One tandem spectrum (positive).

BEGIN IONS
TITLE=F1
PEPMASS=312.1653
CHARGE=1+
117.055 100 C5H9O3+ (C7H17NO5 lost)
103.039 83 C4H7O3+
131.070 18 C6H11O3+ (C6H15NO5 lost)
161.081 16 C7H13O4+ (C5H13NO4 lost)
147.065 8 C6H11O4+ (C6H15NO4 lost)
294.134 6
277.107 5
295.118 5
99.044 4 C5H7O2+
179.092 4 C7H15O5+ (C5H11NO3 lost)
87.044 4 C4H7O2+
89.060 4 C4H9O2+
END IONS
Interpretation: Ion C12H26NO8+, likely [M+NH4]+ of C12H22O8; structure open. Confidence 0.96. It comes off at 4.2 min.

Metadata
Source given for the study: environmental samples
MS platform: Q Exactive
Study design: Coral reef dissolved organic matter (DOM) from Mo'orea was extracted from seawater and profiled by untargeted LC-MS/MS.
Material: seawater DOM (PPL extract)
Setting: coral reef, Mo'orea
Method: Q Exactive LC-MS/MS, PPL extract
Study: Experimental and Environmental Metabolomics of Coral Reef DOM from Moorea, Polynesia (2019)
